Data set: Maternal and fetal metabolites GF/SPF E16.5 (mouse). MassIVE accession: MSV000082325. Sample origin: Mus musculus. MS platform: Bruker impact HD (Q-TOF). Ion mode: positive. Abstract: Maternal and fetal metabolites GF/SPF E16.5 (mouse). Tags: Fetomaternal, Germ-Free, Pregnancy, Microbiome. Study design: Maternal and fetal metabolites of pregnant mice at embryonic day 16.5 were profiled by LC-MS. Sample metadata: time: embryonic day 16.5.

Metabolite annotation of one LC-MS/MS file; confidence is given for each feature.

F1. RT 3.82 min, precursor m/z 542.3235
[86.0951,0.04] "C5H12N+"
[104.1061,0.13] "C5H14NO+"
[125.0010,0.06]
[143.0312,0.02]
[162.0176,0.03]
[179.0462,0.03] "C6H12O4P+"
[184.0737,0.51]
[185.0716,0.03]
[186.0752,0.02]
[191.0914,0.02]
[202.0611,0.01]
[212.1650,0.01]
[236.2401,0.03]
[287.0630,0.02]
[290.0958,0.02]
[325.8495,0.02]
[326.9841,0.02]
[339.9766,0.02]
[368.9450,0.02]
[399.2650,0.07] "C22H40O4P+"
[414.8872,0.03]
[415.9608,0.01]
[438.4161,0.01]
[441.2848,0.01]
[471.2937,0.02]
[477.9205,0.02]
[498.4987,0.04]
[499.1308,0.01]
[507.4971,0.03]
[508.0081,0.02]
[516.8839,0.02]
[524.3176,0.05]
[528.4871,0.02]
[528.9944,0.01]
[540.4991,0.02]
[542.3238,1.00] "C28H49NO7P+ precursor"
-> lysophosphatidylcholine; LPC 20:5; C28H48NO7P; [M+H]+. Double-bond position and branching are not determined.

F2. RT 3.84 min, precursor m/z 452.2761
[79.0087,0.07]
[79.0200,0.15]
[97.1017,0.07] "C7H13+"
[121.0960,0.06]
[123.1177,0.06]
[138.0892,0.06]
[139.1006,0.06]
[142.0284,0.06]
[142.0873,0.07]
[152.1520,0.06]
[155.0082,0.07]
[179.1371,0.05]
[190.9612,0.08]
[227.0593,0.08]
[246.0354,0.06]
[280.2560,0.12]
[311.2562,0.94] "C19H35O3+"
[312.2592,0.16]
[318.1609,0.06]
[339.2188,0.05]
[359.1194,0.06]
[359.9044,0.11]
[371.0590,0.06]
[373.2110,0.08] "C19H34O5P+ (C2H9NO2 lost)"
[382.9280,0.08]
[391.2258,0.15] "C19H36O6P+ (C2H7NO lost)"
[396.4492,0.07]
[411.2724,0.06]
[414.7476,0.06]
[430.1785,0.06]
[434.2638,0.49] "C21H41NO6P+ (H2O lost)"
[435.2304,0.06]
[435.2574,0.08]
[439.5394,0.07]
[446.1108,0.08]
[452.2761,1.00] "C21H43NO7P+ precursor"
-> lysophosphatidylethanolamine; LPE 16:1; C21H42NO7P; [M+H]+. Double-bond position and branching are not determined.

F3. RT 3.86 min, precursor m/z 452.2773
[85.0362,0.03]
[124.0366,0.03]
[124.9995,0.03]
[136.9755,0.03]
[138.0919,0.03] "C8H12NO+"
[158.9394,0.03]
[159.0873,0.03]
[204.9420,0.04]
[211.0992,0.03]
[223.9706,0.03]
[241.1992,0.03]
[266.0227,0.03]
[267.2612,0.03]
[289.7170,0.04]
[293.1453,0.04]
[294.9013,0.03]
[311.2583,0.58] "C19H35O3+"
[312.2645,0.23]
[321.0898,0.03]
[325.1029,0.03]
[331.8713,0.03]
[342.9833,0.05]
[371.1563,0.03]
[371.3806,0.03]
[375.0614,0.04]
[385.6564,0.04]
[390.0192,0.05]
[391.2080,0.08]
[410.2245,0.03]
[414.0616,0.04]
[434.2638,0.17] "C21H41NO6P+ (H2O lost)"
[435.2646,0.05]
[441.2317,0.03]
[449.7101,0.04]
[450.6600,0.04]
[452.2758,1.00] "C21H43NO7P+ precursor"
-> [M+H]+ of LPE 16:1, C21H42NO7P (rule-based lipid annotation).

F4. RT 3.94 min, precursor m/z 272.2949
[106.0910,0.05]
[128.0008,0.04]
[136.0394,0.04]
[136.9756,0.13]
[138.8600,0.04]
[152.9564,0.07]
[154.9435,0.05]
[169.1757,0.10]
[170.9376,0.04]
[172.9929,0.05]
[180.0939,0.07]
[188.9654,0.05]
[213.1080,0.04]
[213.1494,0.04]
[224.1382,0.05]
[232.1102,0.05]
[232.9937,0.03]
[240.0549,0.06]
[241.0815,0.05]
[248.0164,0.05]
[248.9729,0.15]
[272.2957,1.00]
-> Unassigned.

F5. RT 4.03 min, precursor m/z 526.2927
[79.0538,0.02]
[81.0698,0.02]
[93.0693,0.03]
[105.0663,0.02]
[119.0842,0.06] "C9H11+"
[120.9655,0.03]
[121.0983,0.03]
[131.0855,0.06] "C10H11+"
[133.0974,0.03]
[135.1147,0.02]
[145.0992,0.03]
[159.1126,0.02]
[161.1328,0.03]
[164.0030,0.02]
[184.0824,0.02]
[185.1317,0.02]
[216.0609,0.03]
[361.2796,0.04]
[385.2743,1.00] "C25H37O3+"
[386.2780,0.20]
[387.2577,0.05]
[508.2842,0.03]
[524.1714,0.02]
[524.2737,0.26]
[526.2916,0.35] "C27H45NO7P+ precursor"
-> [M+H]+ of LPE 22:6, C27H44NO7P (rule-based lipid annotation).
